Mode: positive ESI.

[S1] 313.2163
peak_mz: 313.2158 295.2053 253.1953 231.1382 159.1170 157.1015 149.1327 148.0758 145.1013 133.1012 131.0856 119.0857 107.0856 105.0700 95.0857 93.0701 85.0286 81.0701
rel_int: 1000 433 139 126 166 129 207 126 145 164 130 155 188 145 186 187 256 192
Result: Ion formula C21H29O2+; adduct and structure open. (p = 1.00). Retention time: 180 s.
Peaks: 313.2158 C21H29O2+ precursor; 295.2053 C21H27O+; 253.1953 C19H25+; 231.1382 C15H19O2+; 159.1170 C12H15+; 157.1015 C12H13+; 149.1327 C11H17+; 145.1013 C11H13+; 133.1012 C10H13+; 131.0856 C10H11+; 119.0857 C9H11+; 107.0856 C8H11+; 105.0700 C8H9+; 95.0857 C7H11+; 93.0701 C7H9+; 85.0286 C4H5O2+; 81.0701 C6H9+

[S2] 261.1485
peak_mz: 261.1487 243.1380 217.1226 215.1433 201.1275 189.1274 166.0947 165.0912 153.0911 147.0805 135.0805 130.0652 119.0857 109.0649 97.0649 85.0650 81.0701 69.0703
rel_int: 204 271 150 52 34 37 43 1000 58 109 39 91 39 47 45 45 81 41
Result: Ion formula C16H21O3+; adduct and structure open. Class: Benzopyrans. (p = 1.00). Retention time: 184 s.
Peaks: 261.1487 C16H21O3+ precursor; 243.1380 C16H19O2+; 217.1226 C14H17O2+; 215.1433 C15H19O+; 165.0912 C10H13O2+; 153.0911 C9H13O2+; 147.0805 C10H11O+; 109.0649 C7H9O+; 97.0649 C6H9O+; 85.0650 C5H9O+; 81.0701 C6H9+; 69.0703 C5H9+

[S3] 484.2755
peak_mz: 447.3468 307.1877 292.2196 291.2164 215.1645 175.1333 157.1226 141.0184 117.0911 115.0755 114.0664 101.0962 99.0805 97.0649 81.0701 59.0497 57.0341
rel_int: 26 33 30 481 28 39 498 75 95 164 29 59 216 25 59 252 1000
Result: C21H42NO11+; most likely C21H38O11 as [M+NH4]+. No structure assigned. Class: Organooxygen compounds. (p = 0.99). Retention time: 186 s.
Peaks: 291.2164 C15H31O5+; 157.1226 C9H17O2+; 141.0184 C6H5O4+; 117.0911 C6H13O2+; 115.0755 C6H11O2+; 101.0962 C6H13O+; 99.0805 C6H11O+; 81.0701 C6H9+; 59.0497 C3H7O+; 57.0341 C3H5O+

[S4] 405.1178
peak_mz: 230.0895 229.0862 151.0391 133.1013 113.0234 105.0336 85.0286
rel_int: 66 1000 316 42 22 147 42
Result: C20H21O9+; most likely C20H20O9 as [M+H]+. No structure assigned. (p = 0.99). Retention time: 189 s.
Candidates for C20H20O9 [M+H]+, with the chance of each: COc1ccc(C(=O)c2ccccc2)c(OC2OC(C(=O)O)C(O)C(O)C2O)c1 (in silico): 0.20; not listed: 0.80
Peaks: 229.0862 C14H13O3+; 151.0391 C8H7O3+; 133.1013 C10H13+; 105.0336 C7H5O+; 85.0286 C4H5O2+

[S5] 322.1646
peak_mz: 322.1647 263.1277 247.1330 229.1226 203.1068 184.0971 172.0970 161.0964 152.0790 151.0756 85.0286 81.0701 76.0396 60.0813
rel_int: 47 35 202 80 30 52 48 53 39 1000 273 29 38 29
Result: Ion formula C17H24NO5+; adduct and structure open. (p = 1.00). Retention time: 190 s.
Peaks: 322.1647 C17H24NO5+ precursor; 247.1330 C15H19O3+; 229.1226 C15H17O2+; 184.0971 C9H14NO3+; 172.0970 C8H14NO3+; 161.0964 C11H13O+; 151.0756 C9H11O2+; 85.0286 C4H5O2+

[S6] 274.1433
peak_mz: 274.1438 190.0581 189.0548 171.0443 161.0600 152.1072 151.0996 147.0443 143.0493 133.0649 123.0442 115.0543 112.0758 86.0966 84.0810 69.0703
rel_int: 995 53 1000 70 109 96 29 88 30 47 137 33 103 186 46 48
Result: Ion formula C16H20NO3+; adduct and structure open. Class: Piperidines. (p = 1.00). Retention time: 194 s.
Peaks: 274.1438 C16H20NO3+ precursor; 189.0548 C11H9O3+; 171.0443 C11H7O2+; 161.0600 C10H9O2+; 152.1072 C9H14NO+; 147.0443 C9H7O2+; 133.0649 C9H9O+; 123.0442 C7H7O2+; 112.0758 C6H10NO+; 86.0966 C5H12N+; 84.0810 C5H10N+; 69.0703 C5H9+

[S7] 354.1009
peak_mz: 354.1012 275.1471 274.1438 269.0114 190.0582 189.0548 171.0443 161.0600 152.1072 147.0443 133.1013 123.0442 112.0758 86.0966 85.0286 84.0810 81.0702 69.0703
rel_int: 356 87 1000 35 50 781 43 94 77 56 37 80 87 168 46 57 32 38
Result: C16H20NO6S+; most likely C16H19NO6S as [M+H]+. No structure assigned. (p = 0.98). Retention time: 195 s.
Candidates for C16H19NO6S [M+H]+, with the chance of each: O=C(C=CC=Cc1ccc(O)c(OS(=O)(=O)O)c1)N1CCCCC1 (in silico): 0.08; O=C(C=CC=Cc1ccc(OS(=O)(=O)O)c(O)c1)N1CCCCC1 (in silico): 0.07; not listed: 0.85
Peaks: 354.1012 C16H20NO6S+ precursor; 274.1438 C16H20NO3+; 189.0548 C11H9O3+; 171.0443 C11H7O2+; 161.0600 C10H9O2+; 152.1072 C9H14NO+; 147.0443 C9H7O2+; 123.0442 C7H7O2+; 112.0758 C6H10NO+; 86.0966 C5H12N+; 85.0286 C4H5O2+; 84.0810 C5H10N+

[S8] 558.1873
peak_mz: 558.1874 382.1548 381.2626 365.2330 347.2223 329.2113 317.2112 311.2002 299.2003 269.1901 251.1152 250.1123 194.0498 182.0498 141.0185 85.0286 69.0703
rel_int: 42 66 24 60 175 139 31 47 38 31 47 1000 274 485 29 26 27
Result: C22H32N5O10S+; most likely C22H31N5O10S as [M+H]+. No structure assigned. Class: Purine nucleosides. (p = 0.94). Retention time: 197 s.
Peaks: 558.1874 C22H32N5O10S+ precursor; 382.1548 C16H24N5O4S+; 194.0498 C7H8N5S+; 182.0498 C6H8N5S+

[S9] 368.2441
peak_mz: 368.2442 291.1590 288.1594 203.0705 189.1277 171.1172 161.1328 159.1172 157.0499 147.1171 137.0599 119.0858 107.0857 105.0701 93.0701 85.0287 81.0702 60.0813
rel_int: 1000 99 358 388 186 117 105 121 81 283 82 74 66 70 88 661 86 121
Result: Lipid: CAR 13:3;O (C20H33NO5, [M+H]+). Retention time: 199 s.
Peaks: 368.2442 C20H34NO5+ precursor; 291.1590 C17H23O4+; 288.1594 C17H22NO3+; 189.1277 C13H17O+; 171.1172 C13H15+; 161.1328 C12H17+; 159.1172 C12H15+; 157.0499 C7H9O4+; 147.1171 C11H15+; 137.0599 C8H9O2+; 119.0858 C9H11+; 107.0857 C8H11+; 105.0701 C8H9+; 93.0701 C7H9+; 85.0287 C4H5O2+; 81.0702 C6H9+; 60.0813 C3H10N+

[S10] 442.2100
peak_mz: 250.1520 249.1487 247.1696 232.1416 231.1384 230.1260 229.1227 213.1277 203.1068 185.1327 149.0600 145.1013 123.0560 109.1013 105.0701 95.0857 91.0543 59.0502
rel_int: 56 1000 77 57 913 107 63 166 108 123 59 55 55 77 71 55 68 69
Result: C21H32NO9+; most likely C21H28O9 as [M+NH4]+. No structure assigned. (p = 0.96). Retention time: 201 s.
Peaks: 249.1487 C15H21O3+; 247.1696 C16H23O2+; 231.1384 C15H19O2+; 229.1227 C15H17O2+; 213.1277 C15H17O+; 203.1068 C13H15O2+; 185.1327 C14H17+; 149.0600 C9H9O2+; 145.1013 C11H13+; 109.1013 C8H13+; 105.0701 C8H9+; 95.0857 C7H11+; 91.0543 C7H7+; 59.0502 C3H7O+

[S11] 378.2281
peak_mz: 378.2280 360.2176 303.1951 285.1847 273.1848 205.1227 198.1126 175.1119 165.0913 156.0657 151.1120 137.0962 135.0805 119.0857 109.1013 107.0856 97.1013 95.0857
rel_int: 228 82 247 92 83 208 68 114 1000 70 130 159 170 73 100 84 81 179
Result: Ion formula C21H32NO5+; adduct and structure open. Class: Carboxylic acids and derivatives. (p = 0.97). Retention time: 203 s.
Peaks: 378.2280 C21H32NO5+ precursor; 360.2176 C21H30NO4+; 303.1951 C19H27O3+; 285.1847 C19H25O2+; 273.1848 C18H25O2+; 205.1227 C13H17O2+; 198.1126 C10H16NO3+; 175.1119 C12H15O+; 165.0913 C10H13O2+; 156.0657 C7H10NO3+; 151.1120 C10H15O+; 137.0962 C9H13O+; 135.0805 C9H11O+; 119.0857 C9H11+; 109.1013 C8H13+; 107.0856 C8H11+; 97.1013 C7H13+; 95.0857 C7H11+

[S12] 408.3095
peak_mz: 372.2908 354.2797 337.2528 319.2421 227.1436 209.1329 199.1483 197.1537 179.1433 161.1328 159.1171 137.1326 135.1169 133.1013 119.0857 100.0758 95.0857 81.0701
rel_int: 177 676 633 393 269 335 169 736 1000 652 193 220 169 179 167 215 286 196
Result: C24H42NO4+; most likely C24H41NO4 as [M+H]+. No structure assigned. (p = 0.75). Retention time: 209 s.
Candidates, with the chance of each: CC(CCC(N)=O)C1CCC2C3C(O)CC4CC(O)CCC4(C)C3CC(O)C12C as [M+H]+: 0.25; Apocholic acid, CC(CCC(=O)O)C1CCC2=C3CCC4CC(O)CCC4(C)C3CC(O)C21C as [M+NH4]+: 0.05; 3a,7k-chenodeoxy-cholic-acid, CC(CCC(=O)O)C1CCC2C3C(=O)CC4CC(O)CCC4(C)C3CCC12C as [M+NH4]+: 0.04; not listed: 0.66
Peaks: 372.2908 C24H38NO2+; 354.2797 C24H36NO+; 337.2528 C24H33O+; 319.2421 C24H31+; 209.1329 C16H17+; 199.1483 C15H19+; 197.1537 C12H21O2+; 179.1433 C12H19O+; 161.1328 C12H17+; 159.1171 C12H15+; 137.1326 C10H17+; 135.1169 C10H15+; 133.1013 C10H13+; 119.0857 C9H11+; 100.0758 C5H10NO+; 95.0857 C7H11+; 81.0701 C6H9+

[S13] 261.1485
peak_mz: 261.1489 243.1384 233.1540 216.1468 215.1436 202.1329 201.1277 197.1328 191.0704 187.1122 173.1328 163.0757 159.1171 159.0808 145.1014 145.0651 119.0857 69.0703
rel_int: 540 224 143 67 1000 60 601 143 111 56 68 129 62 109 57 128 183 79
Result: Ion formula C16H21O3+; adduct and structure open. (p = 0.99). Retention time: 209 s.
Peaks: 261.1489 C16H21O3+ precursor; 243.1384 C16H19O2+; 233.1540 C15H21O2+; 215.1436 C15H19O+; 201.1277 C14H17O+; 197.1328 C15H17+; 191.0704 C11H11O3+; 187.1122 C13H15O+; 173.1328 C13H17+; 163.0757 C10H11O2+; 159.1171 C12H15+; 159.0808 C11H11O+; 145.1014 C11H13+; 145.0651 C10H9O+; 119.0857 C9H11+; 69.0703 C5H9+

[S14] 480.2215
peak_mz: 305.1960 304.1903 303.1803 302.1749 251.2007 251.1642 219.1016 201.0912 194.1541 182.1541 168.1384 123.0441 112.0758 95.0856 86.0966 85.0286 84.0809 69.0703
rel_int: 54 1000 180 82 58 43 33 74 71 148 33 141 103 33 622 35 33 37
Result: C24H34NO9+; most likely C24H33NO9 as [M+H]+. No structure assigned. (p = 0.93). Retention time: 210 s.
Peaks: 304.1903 C18H26NO3+; 303.1803 C15H27O6+; 302.1749 C18H24NO3+; 251.2007 C16H27O2+; 251.1642 C15H23O3+; 201.0912 C13H13O2+; 194.1541 C12H20NO+; 182.1541 C11H20NO+; 123.0441 C7H7O2+; 112.0758 C6H10NO+; 86.0966 C5H12N+

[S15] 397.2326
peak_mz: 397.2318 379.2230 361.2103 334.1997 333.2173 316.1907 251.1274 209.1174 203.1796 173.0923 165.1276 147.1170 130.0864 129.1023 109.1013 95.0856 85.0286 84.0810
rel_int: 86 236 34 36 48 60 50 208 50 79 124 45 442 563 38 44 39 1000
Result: C20H33N2O6+; most likely C20H32N2O6 as [M+H]+. No structure assigned. (p = 0.91). Retention time: 213 s.
Peaks: 397.2318 C20H33N2O6+ precursor; 379.2230 C20H31N2O5+; 333.2173 C19H29N2O3+; 316.1907 C19H26NO3+; 251.1274 C14H19O4+; 209.1174 C12H17O3+; 203.1796 C15H23+; 173.0923 C7H13N2O3+; 165.1276 C11H17O+; 147.1170 C11H15+; 130.0864 C6H12NO2+; 129.1023 C6H13N2O+; 95.0856 C7H11+; 84.0810 C5H10N+

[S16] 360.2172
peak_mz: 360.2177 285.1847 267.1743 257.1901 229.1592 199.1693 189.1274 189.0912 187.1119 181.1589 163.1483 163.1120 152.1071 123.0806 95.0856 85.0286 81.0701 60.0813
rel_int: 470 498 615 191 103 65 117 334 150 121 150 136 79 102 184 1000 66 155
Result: Ion formula C21H30NO4+; adduct and structure open. (p = 0.97). Retention time: 219 s.
Peaks: 360.2177 C21H30NO4+ precursor; 285.1847 C19H25O2+; 267.1743 C19H23O+; 257.1901 C18H25O+; 229.1592 C16H21O+; 199.1693 C12H23O2+; 189.1274 C13H17O+; 189.0912 C12H13O2+; 187.1119 C13H15O+; 181.1589 C12H21O+; 163.1483 C12H19+; 163.1120 C11H15O+; 152.1071 C9H14NO+; 123.0806 C8H11O+; 95.0856 C7H11+; 85.0286 C4H5O2+; 81.0701 C6H9+; 60.0813 C3H10N+

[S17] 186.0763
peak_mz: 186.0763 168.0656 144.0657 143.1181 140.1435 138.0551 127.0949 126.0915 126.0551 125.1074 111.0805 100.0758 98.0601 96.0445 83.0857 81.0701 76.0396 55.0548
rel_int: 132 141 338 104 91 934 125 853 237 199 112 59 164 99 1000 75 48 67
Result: Ion formula C8H12NO4+; adduct and structure open. (p = 1.00). Retention time: 223 s.
Peaks: 186.0763 C8H12NO4+ precursor; 168.0656 C8H10NO3+; 144.0657 C6H10NO3+; 138.0551 C7H8NO2+; 126.0551 C6H8NO2+; 111.0805 C7H11O+; 100.0758 C5H10NO+; 98.0601 C5H8NO+; 96.0445 C5H6NO+; 83.0857 C6H11+; 81.0701 C6H9+; 76.0396 C2H6NO2+; 55.0548 C4H7+

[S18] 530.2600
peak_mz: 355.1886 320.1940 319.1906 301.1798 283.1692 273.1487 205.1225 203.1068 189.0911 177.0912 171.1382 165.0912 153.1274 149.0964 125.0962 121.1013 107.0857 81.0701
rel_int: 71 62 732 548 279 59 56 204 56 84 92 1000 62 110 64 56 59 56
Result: C25H40NO11+; most likely C25H36O11 as [M+NH4]+. No structure assigned. (p = 0.98). Retention time: 224 s.
Peaks: 319.1906 C19H27O4+; 301.1798 C19H25O3+; 283.1692 C19H23O2+; 273.1487 C17H21O3+; 205.1225 C13H17O2+; 203.1068 C13H15O2+; 189.0911 C12H13O2+; 177.0912 C11H13O2+; 171.1382 C10H19O2+; 165.0912 C10H13O2+; 153.1274 C10H17O+; 149.0964 C10H13O+; 125.0962 C8H13O+; 121.1013 C9H13+; 107.0857 C8H11+; 81.0701 C6H9+

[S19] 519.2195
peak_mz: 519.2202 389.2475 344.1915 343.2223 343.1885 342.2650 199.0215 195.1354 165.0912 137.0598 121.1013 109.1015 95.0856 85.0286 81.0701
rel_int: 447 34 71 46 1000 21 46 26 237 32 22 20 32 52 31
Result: C25H36NaO10+; most likely C25H36O10 as [M+Na]+. No structure assigned. (p = 0.96). Retention time: 228 s.
Candidates for C25H36O10 [M+Na]+, with the chance of each: alpha-CMBHC glucuronide, Cc1c(C)c2c(c(C)c1OC1OC(C(=O)O)C(O)C(O)C1O)CCC(C)(CCCC(C)C(=O)O)O2: 0.10; not listed: 0.90
Peaks: 519.2202 C25H36NaO10+ precursor; 343.1885 C19H28NaO4+; 199.0215 C6H8NaO6+; 165.0912 C10H13O2+; 85.0286 C4H5O2+

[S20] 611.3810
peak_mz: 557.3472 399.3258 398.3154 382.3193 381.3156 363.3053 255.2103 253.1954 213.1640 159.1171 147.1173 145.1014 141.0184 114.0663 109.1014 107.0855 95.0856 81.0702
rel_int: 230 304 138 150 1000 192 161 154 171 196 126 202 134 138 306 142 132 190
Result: Ion formula C33H55O10+; adduct and structure open. Class: Steroids and steroid derivatives. (p = 0.93). Retention time: 240 s.
Peaks: 557.3472 C33H49O7+; 399.3258 C27H43O2+; 381.3156 C27H41O+; 255.2103 C19H27+; 253.1954 C19H25+; 213.1640 C16H21+; 159.1171 C12H15+; 147.1173 C11H15+; 145.1014 C11H13+; 141.0184 C6H5O4+; 109.1014 C8H13+; 107.0855 C8H11+; 95.0856 C7H11+; 81.0702 C6H9+

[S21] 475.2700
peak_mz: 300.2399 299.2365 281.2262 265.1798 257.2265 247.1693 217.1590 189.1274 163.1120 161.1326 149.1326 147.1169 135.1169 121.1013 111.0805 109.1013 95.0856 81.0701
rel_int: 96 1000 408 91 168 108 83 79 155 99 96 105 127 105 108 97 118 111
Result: Best ion formula, uncertain: C27H39O7+. This ion alone may not settle the call. (p = 0.80). Retention time: 243 s.
Peaks: 299.2365 C21H31O+; 281.2262 C21H29+; 265.1798 C16H25O3+; 257.2265 C19H29+; 247.1693 C16H23O2+; 217.1590 C15H21O+; 189.1274 C13H17O+; 163.1120 C11H15O+; 161.1326 C12H17+; 149.1326 C11H17+; 147.1169 C11H15+; 135.1169 C10H15+; 121.1013 C9H13+; 111.0805 C7H11O+; 109.1013 C8H13+; 95.0856 C7H11+; 81.0701 C6H9+

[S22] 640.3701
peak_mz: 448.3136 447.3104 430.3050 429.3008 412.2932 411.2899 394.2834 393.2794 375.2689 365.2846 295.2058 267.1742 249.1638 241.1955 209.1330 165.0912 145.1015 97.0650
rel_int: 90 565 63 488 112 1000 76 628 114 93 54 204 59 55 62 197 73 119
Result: C33H54NO11+; most likely C33H50O11 as [M+NH4]+. No structure assigned. Class: Steroids and steroid derivatives. (p = 0.99). Retention time: 247 s.
Peaks: 447.3104 C27H43O5+; 429.3008 C27H41O4+; 411.2899 C27H39O3+; 365.2846 C26H37O+; 295.2058 C21H27O+; 267.1742 C19H23O+; 249.1638 C19H21+; 241.1955 C18H25+; 209.1330 C16H17+; 165.0912 C10H13O2+; 145.1015 C11H13+; 97.0650 C6H9O+

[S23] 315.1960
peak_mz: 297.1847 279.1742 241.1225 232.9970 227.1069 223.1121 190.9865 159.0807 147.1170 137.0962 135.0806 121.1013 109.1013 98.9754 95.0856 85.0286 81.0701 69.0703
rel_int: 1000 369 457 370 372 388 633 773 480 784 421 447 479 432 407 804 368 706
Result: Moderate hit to 4-Oxoretinoic acid, C(=CC(C)=CC(=O)O)C=C(C)C=CC1=C(C)C(=O)CCC1(C)C; C20H26O3 as [M+H]+. The formula is firmer than the structure. Retention time: 252 s.
Peaks: 297.1847 C20H25O2+; 279.1742 C20H23O+; 241.1225 C16H17O2+; 227.1069 C15H15O2+; 159.0807 C11H11O+; 147.1170 C11H15+; 137.0962 C9H13O+; 135.0806 C9H11O+; 121.1013 C9H13+; 109.1013 C8H13+; 95.0856 C7H11+; 81.0701 C6H9+; 69.0703 C5H9+

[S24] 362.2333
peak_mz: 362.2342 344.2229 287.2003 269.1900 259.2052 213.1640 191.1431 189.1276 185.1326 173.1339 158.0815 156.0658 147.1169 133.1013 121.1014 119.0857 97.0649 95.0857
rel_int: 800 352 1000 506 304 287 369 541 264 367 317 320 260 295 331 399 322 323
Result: C21H32NO4+; most likely C21H31NO4 as [M+H]+. No structure assigned. (p = 0.82). Retention time: 262 s.
Peaks: 362.2342 C21H32NO4+ precursor; 344.2229 C21H30NO3+; 287.2003 C19H27O2+; 269.1900 C19H25O+; 259.2052 C18H27O+; 213.1640 C16H21+; 191.1431 C13H19O+; 189.1276 C13H17O+; 185.1326 C14H17+; 158.0815 C7H12NO3+; 156.0658 C7H10NO3+; 147.1169 C11H15+; 133.1013 C10H13+; 121.1014 C9H13+; 119.0857 C9H11+; 97.0649 C6H9O+; 95.0857 C7H11+

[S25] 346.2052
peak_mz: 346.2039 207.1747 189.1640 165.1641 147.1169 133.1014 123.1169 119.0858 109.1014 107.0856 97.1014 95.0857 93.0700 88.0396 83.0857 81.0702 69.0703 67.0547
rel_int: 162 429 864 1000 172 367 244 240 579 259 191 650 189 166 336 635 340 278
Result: Ion formula C17H32NO4S+; adduct and structure open. (p = 0.97). Retention time: 263 s.
Peaks: 346.2039 C17H32NO4S+ precursor; 207.1747 C14H23O+; 189.1640 C14H21+; 165.1641 C12H21+; 147.1169 C11H15+; 133.1014 C10H13+; 123.1169 C9H15+; 119.0858 C9H11+; 109.1014 C8H13+; 107.0856 C8H11+; 97.1014 C7H13+; 95.0857 C7H11+; 93.0700 C7H9+; 88.0396 C3H6NO2+; 83.0857 C6H11+; 81.0702 C6H9+; 69.0703 C5H9+; 67.0547 C5H7+

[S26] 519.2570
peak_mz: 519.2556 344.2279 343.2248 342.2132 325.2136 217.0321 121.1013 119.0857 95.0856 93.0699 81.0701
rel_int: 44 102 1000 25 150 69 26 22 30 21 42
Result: C26H40NaO9+; most likely C26H40O9 as [M+Na]+. No structure assigned. (p = 0.96). Retention time: 265 s.
Peaks: 519.2556 C26H40NaO9+ precursor; 343.2248 C20H32NaO3+; 325.2136 C20H30NaO2+; 217.0321 C6H10NaO7+; 81.0701 C6H9+

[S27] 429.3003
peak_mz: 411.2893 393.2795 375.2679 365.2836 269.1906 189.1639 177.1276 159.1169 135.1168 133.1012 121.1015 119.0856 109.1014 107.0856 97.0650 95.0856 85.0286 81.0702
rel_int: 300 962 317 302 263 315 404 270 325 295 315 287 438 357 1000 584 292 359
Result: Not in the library, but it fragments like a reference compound (CC(CCCC(C)C1CCC2C3C(O)C=C4CC(=O)CCC4(C)C3CCC12C)C(=O)O) offset by -2.0157 = -H2. 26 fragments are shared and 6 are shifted. Likely C27H40O4, observed as [M+H]+. Treat the relationship as a lead only. Retention time: 270 s.
Peaks: 411.2893 C27H39O3+; 393.2795 C27H37O2+; 375.2679 C27H35O+; 365.2836 C26H37O+; 269.1906 C19H25O+; 177.1276 C12H17O+; 159.1169 C12H15+; 135.1168 C10H15+; 133.1012 C10H13+; 119.0856 C9H11+; 107.0856 C8H11+; 97.0650 C6H9O+; 95.0856 C7H11+; 81.0702 C6H9+

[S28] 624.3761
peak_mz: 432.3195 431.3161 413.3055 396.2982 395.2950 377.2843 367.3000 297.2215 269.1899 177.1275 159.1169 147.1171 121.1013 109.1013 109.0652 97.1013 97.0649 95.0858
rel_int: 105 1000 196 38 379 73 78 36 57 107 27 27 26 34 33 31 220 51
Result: C33H54NO10+; most likely C33H50O10 as [M+NH4]+. No structure assigned. Class: Steroids and steroid derivatives. (p = 0.97). Retention time: 279 s.
Peaks: 431.3161 C27H43O4+; 413.3055 C27H41O3+; 395.2950 C27H39O2+; 367.3000 C26H39O+; 269.1899 C19H25O+; 177.1275 C12H17O+; 97.0649 C6H9O+; 95.0858 C7H11+

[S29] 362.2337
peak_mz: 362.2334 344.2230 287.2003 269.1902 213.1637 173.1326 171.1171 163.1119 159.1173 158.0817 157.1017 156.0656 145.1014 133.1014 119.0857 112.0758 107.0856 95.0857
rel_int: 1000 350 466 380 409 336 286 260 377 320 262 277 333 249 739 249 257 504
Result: Ion formula C21H32NO4+; adduct and structure open. (p = 1.00). Retention time: 288 s.
Peaks: 362.2334 C21H32NO4+ precursor; 344.2230 C21H30NO3+; 287.2003 C19H27O2+; 269.1902 C19H25O+; 213.1637 C16H21+; 173.1326 C13H17+; 171.1171 C13H15+; 163.1119 C11H15O+; 159.1173 C12H15+; 158.0817 C7H12NO3+; 157.1017 C12H13+; 156.0656 C7H10NO3+; 145.1014 C11H13+; 133.1014 C10H13+; 119.0857 C9H11+; 112.0758 C6H10NO+; 107.0856 C8H11+; 95.0857 C7H11+

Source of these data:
Sample origin: Homo sapiens
Acquired on: Q Exactive
Study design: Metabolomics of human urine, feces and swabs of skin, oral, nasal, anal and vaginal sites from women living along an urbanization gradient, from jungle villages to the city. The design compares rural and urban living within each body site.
Material: urine
Extract: methanol
Clinical group: healthy
Method: C18 positive ESI, Q Exactive
Data set: Amerindians UrbanizationGradient
